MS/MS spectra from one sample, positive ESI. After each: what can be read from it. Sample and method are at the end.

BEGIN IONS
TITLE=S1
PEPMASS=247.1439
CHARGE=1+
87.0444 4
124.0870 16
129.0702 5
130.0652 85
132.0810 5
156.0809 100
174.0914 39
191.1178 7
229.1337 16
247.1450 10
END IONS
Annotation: The ion is C14H19N2O2+. Class: Indoles and derivatives. Eluted at 3.1 min.
Assigned peaks: 87.0444 C4H7O2+; 129.0702 C10H9+; 130.0652 C9H8N+; 132.0810 C9H10N+; 156.0809 C11H10N+; 174.0914 C11H12NO+; 191.1178 C11H15N2O+; 229.1337 C14H17N2O+; 247.1450 C14H19N2O2+ (precursor)

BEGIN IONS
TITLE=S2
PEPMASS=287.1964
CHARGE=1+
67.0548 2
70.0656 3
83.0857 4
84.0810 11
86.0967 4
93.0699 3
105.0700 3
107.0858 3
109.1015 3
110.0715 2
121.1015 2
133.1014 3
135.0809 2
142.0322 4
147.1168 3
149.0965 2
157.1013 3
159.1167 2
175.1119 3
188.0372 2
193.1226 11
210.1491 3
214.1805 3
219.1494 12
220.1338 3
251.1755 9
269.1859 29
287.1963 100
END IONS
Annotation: Tentative composition C14H27N2O4+. Eluted at 3.1 min.
Assigned peaks: 67.0548 C5H7+; 70.0656 C4H8N+; 83.0857 C6H11+; 84.0810 C5H10N+; 86.0967 C5H12N+; 93.0699 C7H9+; 105.0700 C8H9+; 107.0858 C8H11+; 109.1015 C8H13+; 121.1015 C9H13+; 133.1014 C10H13+; 135.0809 C9H11O+; 147.1168 C11H15+; 149.0965 C10H13O+; 157.1013 C12H13+; 159.1167 C12H15+; 175.1119 C12H15O+; 193.1226 C12H17O2+; 210.1491 C12H20NO2+; 214.1805 C12H24NO2+; 219.1494 C13H19N2O+; 220.1338 C13H18NO2+; 251.1755 C14H23N2O2+; 269.1859 C14H25N2O3+; 287.1963 C14H27N2O4+ (precursor)

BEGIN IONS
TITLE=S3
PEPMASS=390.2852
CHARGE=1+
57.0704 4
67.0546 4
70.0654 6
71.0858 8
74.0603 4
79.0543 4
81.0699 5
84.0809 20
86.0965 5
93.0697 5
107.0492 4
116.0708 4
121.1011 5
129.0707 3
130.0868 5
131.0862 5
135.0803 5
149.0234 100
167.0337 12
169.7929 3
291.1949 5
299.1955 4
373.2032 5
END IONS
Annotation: The ion is C20H40NO6+. Another ion of the same compound would help confirm this. Eluted at 3.5 min.
Assigned peaks: 57.0704 C4H9+; 67.0546 C5H7+; 70.0654 C4H8N+; 71.0858 C5H11+; 81.0699 C6H9+; 84.0809 C5H10N+; 86.0965 C5H12N+; 93.0697 C7H9+; 107.0492 C7H7O+; 116.0708 C5H10NO2+; 121.1011 C9H13+; 130.0868 C6H12NO2+; 131.0862 C10H11+; 135.0803 C9H11O+; 149.0234 C8H5O3+; 167.0337 C8H7O4+; 291.1949 C18H27O3+

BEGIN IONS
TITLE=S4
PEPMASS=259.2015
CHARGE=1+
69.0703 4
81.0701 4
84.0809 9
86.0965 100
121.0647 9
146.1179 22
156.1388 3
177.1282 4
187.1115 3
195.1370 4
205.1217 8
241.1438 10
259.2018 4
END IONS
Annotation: Ion C13H27N2O3+, likely [M+H]+ of C13H26N2O3; structure open. Class: Carboxylic acids and derivatives. Eluted at 3.1 min.
Possible structures for C13H26N2O3 [M+H]+ (probability): Leu-leu-ome, COC(=O)C(CC(C)C)NC(=O)C(N)CC(C)C: 10%; not listed: 90%
Assigned peaks: 81.0701 C6H9+; 84.0809 C5H10N+; 86.0965 C5H12N+; 121.0647 C8H9O+; 146.1179 C7H16NO2+; 259.2018 C13H27N2O3+ (precursor)

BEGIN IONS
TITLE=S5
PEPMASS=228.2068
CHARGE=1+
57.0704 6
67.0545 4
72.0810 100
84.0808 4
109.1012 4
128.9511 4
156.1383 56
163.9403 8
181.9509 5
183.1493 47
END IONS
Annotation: The ion is C12H26N3O+. Eluted at 3.3 min.
Assigned peaks: 57.0704 C4H9+; 72.0810 C4H10N+; 109.1012 C8H13+; 156.1383 C9H18NO+; 183.1493 C10H19N2O+

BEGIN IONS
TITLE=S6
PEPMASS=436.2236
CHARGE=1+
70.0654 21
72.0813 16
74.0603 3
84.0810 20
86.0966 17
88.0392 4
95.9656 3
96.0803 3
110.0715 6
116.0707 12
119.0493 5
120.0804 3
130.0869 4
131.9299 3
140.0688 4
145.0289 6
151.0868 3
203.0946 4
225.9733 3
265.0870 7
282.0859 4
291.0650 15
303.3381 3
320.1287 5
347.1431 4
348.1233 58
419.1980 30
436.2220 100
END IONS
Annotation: Ion C25H30N3O4+, likely [M+H]+ of C25H29N3O4; structure open. Eluted at 3.1 min.
Possible structures for C25H29N3O4 [M+H]+ (probability): Cadabicine, O=C1C=Cc2ccc(O)c(c2)Oc2ccc(cc2)C=CC(=O)NCCCNCCCCN1: 22%; O=C1C=Cc2ccc(cc2)Oc2cc(ccc2O)C=CC(=O)NCCCNCCCCN1 (in silico): 6%; not listed: 72%
Assigned peaks: 70.0654 C4H8N+; 72.0813 C4H10N+; 74.0603 C3H8NO+; 84.0810 C5H10N+; 86.0966 C5H12N+; 88.0392 C3H6NO2+; 96.0803 C6H10N+; 110.0715 C5H8N3+; 116.0707 C5H10NO2+; 119.0493 C8H7O+; 120.0804 C8H10N+; 130.0869 C6H12NO2+; 145.0289 C9H5O2+; 151.0868 C8H11N2O+; 265.0870 C17H13O3+; 282.0859 C15H12N3O3+; 291.0650 C18H11O4+; 320.1287 C20H18NO3+; 348.1233 C21H18NO4+; 419.1980 C25H27N2O4+; 436.2220 C25H30N3O4+ (precursor)

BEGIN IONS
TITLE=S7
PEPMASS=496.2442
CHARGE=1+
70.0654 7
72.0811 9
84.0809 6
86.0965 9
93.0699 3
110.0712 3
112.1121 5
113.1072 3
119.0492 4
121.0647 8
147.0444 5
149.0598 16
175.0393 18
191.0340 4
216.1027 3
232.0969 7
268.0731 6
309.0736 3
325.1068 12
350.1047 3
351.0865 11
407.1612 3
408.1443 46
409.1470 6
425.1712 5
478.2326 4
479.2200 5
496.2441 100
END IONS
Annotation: Ion C27H34N3O6+, likely [M+H]+ of C27H33N3O6; structure open. Eluted at 3.0 min.
Possible structures for C27H33N3O6 [M+H]+ (probability): COc1ccc2cc1Oc1cc(cc(OC)c1O)C=CC(=O)NCCCCNCCCNC(=O)C=C2: 7%; COc1cc2ccc1Oc1cc(cc(OC)c1O)C=CC(=O)NCCCCNCCCNC(=O)C=C2 (in silico): 5%; COc1c2ccc(c1OC)Oc1cc(ccc1O)C=CC(=O)NCCCNCCCCNC(=O)C=C2: 4%; not listed: 84%
Assigned peaks: 70.0654 C4H8N+; 72.0811 C4H10N+; 84.0809 C5H10N+; 86.0965 C5H12N+; 93.0699 C7H9+; 110.0712 C5H8N3+; 112.1121 C7H14N+; 113.1072 C6H13N2+; 119.0492 C8H7O+; 121.0647 C8H9O+; 147.0444 C9H7O2+; 149.0598 C9H9O2+; 175.0393 C10H7O3+; 191.0340 C10H7O4+; 216.1027 C13H14NO2+; 232.0969 C13H14NO3+; 325.1068 C19H17O5+; 351.0865 C20H15O6+; 407.1612 C23H23N2O5+; 408.1443 C23H22NO6+; 425.1712 C23H25N2O6+; 478.2326 C27H32N3O5+; 479.2200 C27H31N2O6+; 496.2441 C27H34N3O6+ (precursor)

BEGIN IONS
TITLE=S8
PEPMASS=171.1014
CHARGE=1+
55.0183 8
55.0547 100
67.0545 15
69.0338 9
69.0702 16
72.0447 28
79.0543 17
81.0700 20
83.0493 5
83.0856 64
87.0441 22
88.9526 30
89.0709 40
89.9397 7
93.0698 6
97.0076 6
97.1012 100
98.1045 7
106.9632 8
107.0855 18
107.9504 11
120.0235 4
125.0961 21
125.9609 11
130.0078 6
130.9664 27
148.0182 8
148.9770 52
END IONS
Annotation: The ion is C9H15O3+. Class: Lactones. Eluted at 3.2 min.
Assigned peaks: 55.0183 C3H3O+; 55.0547 C4H7+; 67.0545 C5H7+; 69.0338 C4H5O+; 69.0702 C5H9+; 79.0543 C6H7+; 81.0700 C6H9+; 83.0493 C5H7O+; 83.0856 C6H11+; 87.0441 C4H7O2+; 93.0698 C7H9+; 97.1012 C7H13+; 107.0855 C8H11+; 125.0961 C8H13O+

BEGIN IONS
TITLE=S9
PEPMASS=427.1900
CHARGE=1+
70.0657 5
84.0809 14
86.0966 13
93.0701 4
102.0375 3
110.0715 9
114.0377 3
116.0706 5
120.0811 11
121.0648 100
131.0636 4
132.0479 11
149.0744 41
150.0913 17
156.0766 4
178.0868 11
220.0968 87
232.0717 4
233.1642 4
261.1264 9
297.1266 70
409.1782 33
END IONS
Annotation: Ion C20H31N2O6S+, likely [M+H]+ of C20H30N2O6S; structure open. Class: Fatty Acyls. Eluted at 3.6 min.
Assigned peaks: 70.0657 C4H8N+; 84.0809 C5H10N+; 86.0966 C5H12N+; 93.0701 C7H9+; 116.0706 C5H10NO2+; 120.0811 C8H10N+; 121.0648 C8H9O+; 132.0479 C5H10NOS+; 149.0744 C5H13N2OS+; 150.0913 C9H12NO+; 178.0868 C10H12NO2+; 220.0968 C12H14NO3+; 297.1266 C14H21N2O3S+; 409.1782 C20H29N2O5S+

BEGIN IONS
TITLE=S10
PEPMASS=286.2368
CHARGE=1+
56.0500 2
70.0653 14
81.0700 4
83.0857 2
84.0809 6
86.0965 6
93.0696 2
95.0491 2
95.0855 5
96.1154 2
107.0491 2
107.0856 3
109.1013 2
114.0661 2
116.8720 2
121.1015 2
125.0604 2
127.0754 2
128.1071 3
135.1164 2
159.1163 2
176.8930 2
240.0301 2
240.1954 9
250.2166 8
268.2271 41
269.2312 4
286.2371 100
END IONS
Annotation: Ion C16H32NO3+, likely [M+H]+ of C16H31NO3; structure open. Eluted at 3.4 min.
Possible structures for C16H31NO3 [M+H]+ (probability): CC1NC(CCCCCCCCCC(=O)O)CCC1O (in silico): 13%; not listed: 87%
Assigned peaks: 56.0500 C3H6N+; 70.0653 C4H8N+; 81.0700 C6H9+; 83.0857 C6H11+; 84.0809 C5H10N+; 86.0965 C5H12N+; 93.0696 C7H9+; 95.0491 C6H7O+; 95.0855 C7H11+; 107.0491 C7H7O+; 107.0856 C8H11+; 109.1013 C8H13+; 121.1015 C9H13+; 127.0754 C7H11O2+; 128.1071 C7H14NO+; 135.1164 C10H15+; 240.1954 C14H26NO2+; 250.2166 C16H28NO+; 268.2271 C16H30NO2+; 286.2371 C16H32NO3+ (precursor)

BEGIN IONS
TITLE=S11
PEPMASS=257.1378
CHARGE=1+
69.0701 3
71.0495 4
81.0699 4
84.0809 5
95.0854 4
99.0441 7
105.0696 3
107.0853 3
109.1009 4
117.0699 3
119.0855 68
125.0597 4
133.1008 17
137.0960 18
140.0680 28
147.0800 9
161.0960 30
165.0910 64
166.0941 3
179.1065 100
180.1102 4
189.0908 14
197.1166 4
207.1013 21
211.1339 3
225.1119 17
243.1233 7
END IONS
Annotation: The ion is C13H21O5+. Eluted at 3.5 min.
Assigned peaks: 81.0699 C6H9+; 95.0854 C7H11+; 99.0441 C5H7O2+; 109.1009 C8H13+; 119.0855 C9H11+; 125.0597 C7H9O2+; 133.1008 C10H13+; 137.0960 C9H13O+; 147.0800 C10H11O+; 161.0960 C11H13O+; 165.0910 C10H13O2+; 179.1065 C11H15O2+; 189.0908 C12H13O2+; 197.1166 C11H17O3+; 207.1013 C12H15O3+; 225.1119 C12H17O4+; 243.1233 C12H19O5+

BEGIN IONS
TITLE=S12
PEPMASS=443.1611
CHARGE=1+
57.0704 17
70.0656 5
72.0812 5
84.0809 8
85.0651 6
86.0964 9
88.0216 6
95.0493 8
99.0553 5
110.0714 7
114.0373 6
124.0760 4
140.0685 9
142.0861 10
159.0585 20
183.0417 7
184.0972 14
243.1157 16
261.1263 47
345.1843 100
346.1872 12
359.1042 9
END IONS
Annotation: Ion C16H32N2O8PS+, likely [M+H]+ of C16H31N2O8PS; structure open. Class: Carboxylic acids and derivatives. Eluted at 3.2 min.
Assigned peaks: 57.0704 C4H9+; 70.0656 C4H8N+; 72.0812 C4H10N+; 84.0809 C5H10N+; 85.0651 C5H9O+; 86.0964 C5H12N+; 88.0216 C3H6NS+; 95.0493 C6H7O+; 99.0553 C4H7N2O+; 114.0373 C5H8NS+; 124.0760 C7H10NO+; 142.0861 C7H12NO2+; 159.0585 C6H11N2OS+; 183.0417 C5H12O5P+; 184.0972 C9H14NO3+; 345.1843 C16H29N2O4S+; 359.1042 C11H24N2O7PS+

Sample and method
Organism: Mus musculus
Mass spectrometer: Q Exactive
Preparation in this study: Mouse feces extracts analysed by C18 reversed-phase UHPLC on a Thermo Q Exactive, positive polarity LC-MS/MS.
This injection: material: feces; genotype: wild type; medium: normal chow diet
Project: SEED - Fpr1
Keywords: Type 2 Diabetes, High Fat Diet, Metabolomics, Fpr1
